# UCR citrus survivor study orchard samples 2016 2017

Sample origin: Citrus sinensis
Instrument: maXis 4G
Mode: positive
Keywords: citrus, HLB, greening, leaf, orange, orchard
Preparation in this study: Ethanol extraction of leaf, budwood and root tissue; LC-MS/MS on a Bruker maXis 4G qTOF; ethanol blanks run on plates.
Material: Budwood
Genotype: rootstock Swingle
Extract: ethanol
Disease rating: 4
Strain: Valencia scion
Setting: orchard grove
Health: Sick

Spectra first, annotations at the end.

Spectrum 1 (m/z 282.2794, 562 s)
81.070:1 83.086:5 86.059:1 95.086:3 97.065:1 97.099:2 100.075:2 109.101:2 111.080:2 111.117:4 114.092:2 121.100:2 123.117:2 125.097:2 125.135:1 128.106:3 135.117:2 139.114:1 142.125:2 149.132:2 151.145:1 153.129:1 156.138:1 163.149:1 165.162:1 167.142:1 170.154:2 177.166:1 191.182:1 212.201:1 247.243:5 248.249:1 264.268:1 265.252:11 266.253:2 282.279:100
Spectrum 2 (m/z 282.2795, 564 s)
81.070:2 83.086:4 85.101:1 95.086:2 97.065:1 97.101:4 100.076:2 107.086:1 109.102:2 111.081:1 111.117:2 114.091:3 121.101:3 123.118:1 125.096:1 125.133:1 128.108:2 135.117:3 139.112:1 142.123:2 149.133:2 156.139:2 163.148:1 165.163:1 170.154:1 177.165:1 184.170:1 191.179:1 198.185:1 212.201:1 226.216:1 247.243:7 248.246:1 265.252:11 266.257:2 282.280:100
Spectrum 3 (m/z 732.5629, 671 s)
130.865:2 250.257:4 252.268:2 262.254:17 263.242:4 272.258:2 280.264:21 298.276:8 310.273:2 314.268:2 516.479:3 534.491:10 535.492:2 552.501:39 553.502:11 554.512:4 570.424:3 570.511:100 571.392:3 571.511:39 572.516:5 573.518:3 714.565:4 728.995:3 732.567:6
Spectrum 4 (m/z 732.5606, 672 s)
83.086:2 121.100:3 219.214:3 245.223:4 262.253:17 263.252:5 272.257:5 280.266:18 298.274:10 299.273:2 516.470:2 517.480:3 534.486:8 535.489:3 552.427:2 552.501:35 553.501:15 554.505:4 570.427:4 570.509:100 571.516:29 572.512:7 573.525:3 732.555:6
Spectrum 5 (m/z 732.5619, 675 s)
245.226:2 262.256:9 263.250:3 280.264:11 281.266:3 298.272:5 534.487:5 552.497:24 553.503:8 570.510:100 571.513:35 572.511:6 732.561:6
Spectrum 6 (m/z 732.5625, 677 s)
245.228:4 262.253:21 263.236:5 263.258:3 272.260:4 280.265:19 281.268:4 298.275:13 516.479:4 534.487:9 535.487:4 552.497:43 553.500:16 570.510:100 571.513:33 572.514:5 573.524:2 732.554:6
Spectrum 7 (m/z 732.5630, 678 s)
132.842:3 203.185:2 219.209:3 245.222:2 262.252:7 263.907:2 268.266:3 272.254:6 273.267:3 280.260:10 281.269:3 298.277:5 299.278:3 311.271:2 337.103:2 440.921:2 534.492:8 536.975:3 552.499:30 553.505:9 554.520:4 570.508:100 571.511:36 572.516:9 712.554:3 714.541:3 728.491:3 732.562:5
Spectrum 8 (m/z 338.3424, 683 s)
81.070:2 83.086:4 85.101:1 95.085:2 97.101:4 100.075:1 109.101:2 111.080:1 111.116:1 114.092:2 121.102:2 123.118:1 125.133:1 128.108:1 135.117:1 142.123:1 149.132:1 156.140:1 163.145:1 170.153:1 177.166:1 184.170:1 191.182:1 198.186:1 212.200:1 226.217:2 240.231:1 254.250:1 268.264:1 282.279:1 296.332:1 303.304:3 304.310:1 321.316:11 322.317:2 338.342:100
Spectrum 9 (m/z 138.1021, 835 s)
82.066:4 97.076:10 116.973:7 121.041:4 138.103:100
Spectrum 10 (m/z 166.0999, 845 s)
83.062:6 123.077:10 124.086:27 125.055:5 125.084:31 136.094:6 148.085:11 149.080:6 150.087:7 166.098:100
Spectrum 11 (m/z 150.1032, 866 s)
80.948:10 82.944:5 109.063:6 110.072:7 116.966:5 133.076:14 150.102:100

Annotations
1 (282.2794): The ion is C18H36NO+.
Assigned peaks: 282.279: C18H36NO+ (precursor); 265.252: C18H33O+ (loss of NH3); 264.268: C18H34N+ (loss of H2O); 247.243: C18H31+ (loss of H2O + NH3); 212.201: C13H26NO+ (loss of C5H10); 170.154: C10H20NO+; 167.142: C11H19O+; 156.138: C9H18NO+; 153.129: C10H17O+; 149.132: C11H17+; 135.117: C10H15+; 128.106: C7H14NO+; 125.097: C8H13O+; 123.117: C9H15+; 121.100: C9H13+; 114.092: C6H12NO+; 111.117: C8H15+; 111.080: C7H11O+; 109.101: C8H13+; 100.075: C5H10NO+; 97.065: C6H9O+; 95.086: C7H11+; 86.059: C4H8NO+; 83.086: C6H11+; 81.070: C6H9+
2 (282.2795): The ion is C18H36NO+. Likely class: Fatty Acyls.
Assigned peaks: 282.280: C18H36NO+ (precursor); 265.252: C18H33O+ (loss of NH3); 247.243: C18H31+ (loss of H2O + NH3); 226.216: C14H28NO+ (loss of C4H8); 212.201: C13H26NO+ (loss of C5H10); 198.185: C12H24NO+ (loss of C6H12); 184.170: C11H22NO+ (loss of C7H14); 170.154: C10H20NO+; 165.163: C12H21+; 156.139: C9H18NO+; 149.133: C11H17+; 142.123: C8H16NO+; 139.112: C9H15O+; 135.117: C10H15+; 128.108: C7H14NO+; 125.133: C9H17+; 125.096: C8H13O+; 123.118: C9H15+; 121.101: C9H13+; 114.091: C6H12NO+; 111.117: C8H15+; 111.081: C7H11O+; 109.102: C8H13+; 107.086: C8H11+; 100.076: C5H10NO+; 97.101: C7H13+; 97.065: C6H9O+; 95.086: C7H11+; 85.101: C6H13+; 83.086: C6H11+; 81.070: C6H9+
3 (732.5629): C40H78NO10+; most likely C40H77NO10 as [M+H]+. No structure assigned. Likely class: Sphingolipids.
Assigned peaks: 732.567: C40H78NO10+ (precursor); 570.511: C34H68NO5+; 552.501: C34H66NO4+; 534.491: C34H64NO3+; 298.276: C18H36NO2+; 280.264: C18H34NO+; 262.254: C18H32N+
4 (732.5606): C40H78NO10+; most likely C40H77NO10 as [M+H]+. No structure assigned. Likely class: Sphingolipids.
Assigned peaks: 732.555: C40H78NO10+ (precursor); 570.509: C34H68NO5+; 570.427: C28H60NO10+; 552.501: C34H66NO4+; 534.486: C34H64NO3+; 298.274: C18H36NO2+; 280.266: C18H34NO+; 272.257: C16H34NO2+; 262.253: C18H32N+
5 (732.5619): C40H78NO10+; most likely C40H77NO10 as [M+H]+. No structure assigned. Likely class: Sphingolipids.
Assigned peaks: 732.561: C40H78NO10+ (precursor); 570.510: C34H68NO5+; 553.503: C38H65O2+; 552.497: C34H66NO4+; 534.487: C34H64NO3+; 298.272: C18H36NO2+; 280.264: C18H34NO+; 262.256: C18H32N+
6 (732.5625): C40H78NO10+; most likely C40H77NO10 as [M+H]+. No structure assigned. Likely class: Sphingolipids.
Assigned peaks: 732.554: C40H78NO10+ (precursor); 570.510: C34H68NO5+; 552.497: C34H66NO4+; 534.487: C34H64NO3+; 298.275: C18H36NO2+; 280.265: C18H34NO+; 263.236: C18H31O+; 262.253: C18H32N+; 245.228: C18H29+
7 (732.5630): C40H78NO10+; most likely C40H77NO10 as [M+H]+. No structure assigned. Likely class: Sphingolipids.
Assigned peaks: 732.562: C40H78NO10+ (precursor); 570.508: C34H68NO5+; 552.499: C34H66NO4+; 534.492: C34H64NO3+; 298.277: C18H36NO2+; 262.252: C18H32N+
8 (338.3424): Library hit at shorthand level: FA 22:1 amide | C22H43NO | [M+H]+.
Assigned peaks: 338.342: C22H44NO+ (precursor); 321.316: C22H41O+ (loss of NH3); 303.304: C22H39+ (loss of H2O + NH3); 282.279: C18H36NO+ (loss of C4H8); 268.264: C17H34NO+ (loss of C5H10); 254.250: C16H32NO+ (loss of C6H12); 240.231: C15H30NO+ (loss of C7H14); 226.217: C14H28NO+; 212.200: C13H26NO+; 198.186: C12H24NO+; 184.170: C11H22NO+; 177.166: C13H21+; 170.153: C10H20NO+; 156.140: C9H18NO+; 149.132: C11H17+; 142.123: C8H16NO+; 135.117: C10H15+; 128.108: C7H14NO+; 125.133: C9H17+; 123.118: C9H15+; 121.102: C9H13+; 114.092: C6H12NO+; 111.116: C8H15+; 111.080: C7H11O+; 109.101: C8H13+; 100.075: C5H10NO+; 97.101: C7H13+; 95.085: C7H11+; 85.101: C6H13+; 83.086: C6H11+; 81.070: C6H9+
9 (138.1021): The ion is C7H12N3+.
Assigned peaks: 138.103: C7H12N3+ (precursor); 97.076: C5H9N2+ (loss of C2H3N); 82.066: C5H8N+ (loss of C2H4N2)
10 (166.0999): Unassigned.
11 (150.1032): C8H12N3+; most likely C8H11N3 as [M+H]+. No structure assigned.
Ranked candidates for C8H11N3 [M+H]+: 0.26 2-N-cyclopropylpyridine-2,3-diamine, Nc1cccnc1NC1CC1; 0.18 4-N-cyclopropylpyridine-3,4-diamine, Nc1cnccc1NC1CC1; 0.10 1,2,3,4-tetrahydro-2,6-naphthyridin-3-amine, NC1Cc2cnccc2CN1; 0.46 not listed
Assigned peaks: 150.102: C8H12N3+ (precursor); 133.076: C8H9N2+ (loss of NH3); 110.072: C5H8N3+ (loss of C3H4)
